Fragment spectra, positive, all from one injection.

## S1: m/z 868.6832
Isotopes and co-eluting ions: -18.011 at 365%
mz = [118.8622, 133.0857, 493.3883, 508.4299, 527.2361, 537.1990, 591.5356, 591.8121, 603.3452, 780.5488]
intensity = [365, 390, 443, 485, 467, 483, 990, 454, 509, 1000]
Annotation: No confident match or formula. tR 6.5 min. Collision energy 35.

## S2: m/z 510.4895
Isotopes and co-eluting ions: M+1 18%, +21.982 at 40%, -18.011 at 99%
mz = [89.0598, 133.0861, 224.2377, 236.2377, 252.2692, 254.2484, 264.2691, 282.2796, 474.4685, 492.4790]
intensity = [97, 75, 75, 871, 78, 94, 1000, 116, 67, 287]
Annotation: Fragments are those of a ceramide. Mass fits Cer 32:1;O2, C32H63NO3, as [M+H]+. tR 6.7 min. Collision energy 35.

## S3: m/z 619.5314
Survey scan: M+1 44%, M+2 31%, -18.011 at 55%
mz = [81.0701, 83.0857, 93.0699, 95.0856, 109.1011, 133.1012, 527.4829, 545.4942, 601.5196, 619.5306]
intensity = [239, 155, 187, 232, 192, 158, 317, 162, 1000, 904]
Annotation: Composition C39H71O5+; not identified further. tR 6.3 min. Collision energy 35.

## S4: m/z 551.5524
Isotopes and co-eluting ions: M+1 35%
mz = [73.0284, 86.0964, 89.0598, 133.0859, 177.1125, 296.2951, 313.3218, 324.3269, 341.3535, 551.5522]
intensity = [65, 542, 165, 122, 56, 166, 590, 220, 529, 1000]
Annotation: C35H71N2O2+; most likely C35H70N2O2 as [M+H]+. No structure assigned. Class: Fatty Acyls. tR 6.8 min. Collision energy 35.
Chance of each structure for C35H70N2O2 [M+H]+: 18% CCCCCCCCCCCCCCCC(=O)NCCCCCNC(=O)CCCCCCCCCCCCC (in silico); 82% none of these

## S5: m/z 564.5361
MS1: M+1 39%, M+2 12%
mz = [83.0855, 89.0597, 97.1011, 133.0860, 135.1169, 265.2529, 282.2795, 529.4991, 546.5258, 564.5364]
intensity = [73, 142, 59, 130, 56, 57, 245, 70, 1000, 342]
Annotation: Composition C36H70NO3+; not identified further. tR 6.1 min. Collision energy 35.

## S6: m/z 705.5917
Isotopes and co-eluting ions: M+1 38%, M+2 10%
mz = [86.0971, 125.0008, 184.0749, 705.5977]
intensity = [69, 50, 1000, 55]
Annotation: Composition C39H82N2O6P+; not identified further. Class: Sphingolipids. tR 6.9 min. Collision energy 35.

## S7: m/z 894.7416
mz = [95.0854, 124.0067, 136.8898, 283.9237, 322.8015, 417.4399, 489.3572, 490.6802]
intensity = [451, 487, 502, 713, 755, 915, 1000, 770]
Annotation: No confident match or formula. tR 6.4 min. Collision energy 35.

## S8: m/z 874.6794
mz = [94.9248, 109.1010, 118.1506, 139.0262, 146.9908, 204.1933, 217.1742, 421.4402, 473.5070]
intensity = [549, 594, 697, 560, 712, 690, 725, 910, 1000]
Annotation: Unknown. tR 6.5 min. Collision energy 35.

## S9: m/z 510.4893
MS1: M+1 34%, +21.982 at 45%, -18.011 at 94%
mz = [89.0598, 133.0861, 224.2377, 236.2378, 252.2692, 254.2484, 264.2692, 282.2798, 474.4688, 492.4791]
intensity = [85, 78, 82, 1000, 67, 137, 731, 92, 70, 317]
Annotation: Cer 32:1;O2, C32H63NO3, [M+H]+; ceramide by its class-specific fragments. tR 6.8 min. Collision energy 35.

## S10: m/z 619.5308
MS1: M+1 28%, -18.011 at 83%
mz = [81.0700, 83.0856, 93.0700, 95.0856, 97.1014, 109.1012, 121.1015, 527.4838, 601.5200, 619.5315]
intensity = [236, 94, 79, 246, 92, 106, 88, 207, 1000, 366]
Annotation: Composition C39H71O5+; not identified further. tR 6.4 min. Collision energy 35.

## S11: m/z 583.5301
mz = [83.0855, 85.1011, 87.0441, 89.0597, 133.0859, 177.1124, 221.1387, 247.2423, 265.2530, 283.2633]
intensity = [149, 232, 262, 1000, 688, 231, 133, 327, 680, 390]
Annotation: C36H71O5+; most likely C36H70O5 as [M+H]+. No structure assigned. tR 6.2 min. Collision energy 35.

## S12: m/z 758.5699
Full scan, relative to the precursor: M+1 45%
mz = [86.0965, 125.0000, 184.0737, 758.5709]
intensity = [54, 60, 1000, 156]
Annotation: Lipid PC 34:2 (C42H80NO8P, [M+H]+); chains and positions are not fixed. tR 6.7 min. Collision energy 35.

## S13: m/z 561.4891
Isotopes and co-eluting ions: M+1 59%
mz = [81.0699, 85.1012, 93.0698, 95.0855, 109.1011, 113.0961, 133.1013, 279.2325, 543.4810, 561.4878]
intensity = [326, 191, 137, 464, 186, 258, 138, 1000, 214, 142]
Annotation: Composition C36H65O4+; not identified further. tR 6.2 min. Collision energy 35.

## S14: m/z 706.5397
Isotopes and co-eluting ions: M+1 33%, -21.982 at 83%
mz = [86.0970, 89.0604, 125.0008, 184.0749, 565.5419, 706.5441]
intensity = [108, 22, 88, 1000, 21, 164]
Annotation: Fragments are those of a phosphatidylcholine. Mass fits PC 30:0, C38H76NO8P, as [M+H]+. tR 6.3 min. Collision energy 35.

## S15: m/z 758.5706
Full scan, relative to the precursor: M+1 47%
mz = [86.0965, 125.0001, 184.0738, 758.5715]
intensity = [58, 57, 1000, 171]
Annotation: Lipid PC 34:2 (C42H80NO8P, [M+H]+); chains and positions are not fixed. tR 6.6 min. Collision energy 35.

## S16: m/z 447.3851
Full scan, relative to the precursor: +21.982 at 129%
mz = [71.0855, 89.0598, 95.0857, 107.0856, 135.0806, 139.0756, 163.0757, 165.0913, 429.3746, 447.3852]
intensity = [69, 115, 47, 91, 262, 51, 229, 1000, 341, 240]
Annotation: Composition C29H51O3+; not identified further. Class: Prenol lipids. tR 6.3 min. Collision energy 35.

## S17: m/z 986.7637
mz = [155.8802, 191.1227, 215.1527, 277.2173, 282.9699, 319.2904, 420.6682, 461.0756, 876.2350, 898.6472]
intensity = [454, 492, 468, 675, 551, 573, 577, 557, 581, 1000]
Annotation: Unknown. tR 6.2 min. Collision energy 35.

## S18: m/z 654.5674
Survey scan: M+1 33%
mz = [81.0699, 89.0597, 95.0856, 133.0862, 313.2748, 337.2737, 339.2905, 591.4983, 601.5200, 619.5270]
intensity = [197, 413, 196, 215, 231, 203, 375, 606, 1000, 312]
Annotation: C39H76NO6+; most likely C39H72O6 as [M+NH4]+. No structure assigned. Class: Glycerolipids. tR 6.2 min. Collision energy 35.

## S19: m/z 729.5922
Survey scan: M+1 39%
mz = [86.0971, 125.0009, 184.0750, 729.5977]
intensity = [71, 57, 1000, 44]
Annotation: Lipid SM 36:2;O2 (C41H81N2O6P, [M+H]+); chains and positions are not fixed. tR 6.6 min. Collision energy 35.

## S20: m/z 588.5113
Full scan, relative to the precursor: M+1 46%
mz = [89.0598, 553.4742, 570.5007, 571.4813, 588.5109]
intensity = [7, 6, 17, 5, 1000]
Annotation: Composition C36H66N3O3+; not identified further. Class: Prenol lipids. tR 6.2 min. Collision energy 35.
Chance of each structure for C36H62N2O3 [M+NH4]+: 33% C=C(C)C1CCC2(C(=O)NCCCCCCN)CCC3(C)C(CCC4C5(C)CCC(O)C(C)(CO)C5CCC43C)C12; 67% none of these

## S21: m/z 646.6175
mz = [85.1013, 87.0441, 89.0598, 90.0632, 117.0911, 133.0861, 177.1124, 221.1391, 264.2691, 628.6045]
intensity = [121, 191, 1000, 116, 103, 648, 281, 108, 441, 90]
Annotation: Lipid: Cer 18:1;O2/24:2 (C42H79NO3, [M+H]+). tR 6.9 min. Collision energy 35.

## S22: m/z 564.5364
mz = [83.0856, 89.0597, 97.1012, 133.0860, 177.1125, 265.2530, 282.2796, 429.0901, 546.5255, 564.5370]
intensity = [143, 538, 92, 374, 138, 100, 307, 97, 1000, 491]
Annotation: Composition C36H70NO3+; not identified further. tR 6.2 min. Collision energy 35.

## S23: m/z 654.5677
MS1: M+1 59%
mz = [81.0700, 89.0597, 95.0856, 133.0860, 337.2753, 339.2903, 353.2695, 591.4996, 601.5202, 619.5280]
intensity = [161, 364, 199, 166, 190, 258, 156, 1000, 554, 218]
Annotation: C39H76NO6+; most likely C39H72O6 as [M+NH4]+. No structure assigned. Class: Glycerolipids. tR 6.2 min. Collision energy 35.

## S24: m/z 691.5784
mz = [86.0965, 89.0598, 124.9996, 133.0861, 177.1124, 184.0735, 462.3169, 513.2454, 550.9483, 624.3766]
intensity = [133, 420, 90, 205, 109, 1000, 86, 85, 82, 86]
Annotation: SM 33:0;O2, C38H79N2O6P, [M+H]+; sphingomyelin by its class-specific fragments. tR 6.4 min. Collision energy 35.

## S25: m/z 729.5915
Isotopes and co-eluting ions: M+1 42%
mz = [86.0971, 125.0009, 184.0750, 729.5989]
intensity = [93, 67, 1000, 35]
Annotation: C41H82N2O6P+; most likely C41H81N2O6P as [M+H]+. No structure assigned. Class: Sphingolipids. tR 6.5 min. Collision energy 35.

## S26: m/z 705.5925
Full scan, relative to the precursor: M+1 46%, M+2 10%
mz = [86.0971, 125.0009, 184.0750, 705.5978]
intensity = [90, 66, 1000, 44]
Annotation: Composition C39H82N2O6P+; not identified further. Class: Sphingolipids. tR 6.8 min. Collision energy 35.

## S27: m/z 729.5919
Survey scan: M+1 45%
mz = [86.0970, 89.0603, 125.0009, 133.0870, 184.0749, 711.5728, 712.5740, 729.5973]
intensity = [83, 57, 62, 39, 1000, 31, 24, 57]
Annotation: Level 3: SM 36:2;O2 | C41H81N2O6P | [M+H]+. Sum composition; the individual chains are not resolved. tR 6.5 min. Collision energy 35.

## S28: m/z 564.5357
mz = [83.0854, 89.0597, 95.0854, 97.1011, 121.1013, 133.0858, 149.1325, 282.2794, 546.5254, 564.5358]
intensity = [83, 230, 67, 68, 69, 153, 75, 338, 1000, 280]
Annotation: Composition C36H70NO3+; not identified further. tR 6.2 min. Collision energy 35.

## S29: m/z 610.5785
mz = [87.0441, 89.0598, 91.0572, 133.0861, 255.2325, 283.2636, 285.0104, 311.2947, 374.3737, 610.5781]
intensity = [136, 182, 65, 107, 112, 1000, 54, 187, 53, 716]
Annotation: Composition C38H76NO4+; not identified further. tR 6.8 min. Collision energy 35.

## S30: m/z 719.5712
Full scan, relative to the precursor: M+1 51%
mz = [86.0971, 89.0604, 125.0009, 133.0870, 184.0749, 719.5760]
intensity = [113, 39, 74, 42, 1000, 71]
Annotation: C39H80N2O7P+; most likely C39H79N2O7P as [M+H]+. No structure assigned. tR 6.1 min. Collision energy 35.

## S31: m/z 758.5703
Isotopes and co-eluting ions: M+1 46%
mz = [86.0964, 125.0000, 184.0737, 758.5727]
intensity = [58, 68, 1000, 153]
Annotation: [M+H]+ of PC 34:2, C42H80NO8P (rule-based lipid annotation). Only the total of carbons and double bonds is known. tR 6.6 min. Collision energy 35.

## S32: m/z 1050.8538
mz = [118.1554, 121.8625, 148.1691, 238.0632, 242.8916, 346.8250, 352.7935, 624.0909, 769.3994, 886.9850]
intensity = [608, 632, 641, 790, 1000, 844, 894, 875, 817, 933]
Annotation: No confident match or formula. tR 6.6 min. Collision energy 35.

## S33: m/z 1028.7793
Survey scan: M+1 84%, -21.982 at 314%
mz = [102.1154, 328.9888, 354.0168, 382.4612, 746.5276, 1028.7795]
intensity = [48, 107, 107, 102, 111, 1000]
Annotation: Unassigned. tR 6.8 min. Collision energy 35.

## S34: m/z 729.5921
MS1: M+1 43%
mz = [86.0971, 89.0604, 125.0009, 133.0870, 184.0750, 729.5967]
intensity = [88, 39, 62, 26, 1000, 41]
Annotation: Lipid SM 36:2;O2 (C41H81N2O6P, [M+H]+); chains and positions are not fixed. tR 6.7 min. Collision energy 35.

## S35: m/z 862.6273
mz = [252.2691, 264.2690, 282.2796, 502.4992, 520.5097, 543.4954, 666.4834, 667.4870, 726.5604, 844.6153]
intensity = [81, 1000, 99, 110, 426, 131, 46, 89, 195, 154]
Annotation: C46H88NO13+; most likely C46H87NO13 as [M+H]+. No structure assigned. Class: Sphingolipids. tR 6.4 min. Collision energy 35.

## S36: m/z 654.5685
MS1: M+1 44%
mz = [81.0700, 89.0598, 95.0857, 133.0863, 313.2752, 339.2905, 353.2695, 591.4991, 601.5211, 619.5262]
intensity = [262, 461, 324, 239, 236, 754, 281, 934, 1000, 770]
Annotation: C39H76NO6+; most likely C39H72O6 as [M+NH4]+. No structure assigned. Class: Glycerolipids. tR 6.3 min. Collision energy 35.

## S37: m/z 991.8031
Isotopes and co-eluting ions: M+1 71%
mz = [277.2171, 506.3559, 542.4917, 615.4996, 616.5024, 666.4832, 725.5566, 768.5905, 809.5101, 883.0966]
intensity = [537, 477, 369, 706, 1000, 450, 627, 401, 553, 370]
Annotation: Unknown. tR 6.5 min. Collision energy 35.

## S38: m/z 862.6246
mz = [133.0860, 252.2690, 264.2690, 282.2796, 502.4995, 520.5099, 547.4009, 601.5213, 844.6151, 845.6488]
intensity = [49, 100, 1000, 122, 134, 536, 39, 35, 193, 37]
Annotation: C46H88NO13+; most likely C46H87NO13 as [M+H]+. No structure assigned. Class: Sphingolipids. tR 6.3 min. Collision energy 35.

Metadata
Mass spectrometer: Obitrap ID-X Tribrid
Study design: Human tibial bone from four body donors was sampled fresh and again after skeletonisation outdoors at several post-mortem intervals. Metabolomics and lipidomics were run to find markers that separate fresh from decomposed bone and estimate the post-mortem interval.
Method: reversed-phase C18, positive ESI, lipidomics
Run type: pooled QC
This injection: material: Bone
Project: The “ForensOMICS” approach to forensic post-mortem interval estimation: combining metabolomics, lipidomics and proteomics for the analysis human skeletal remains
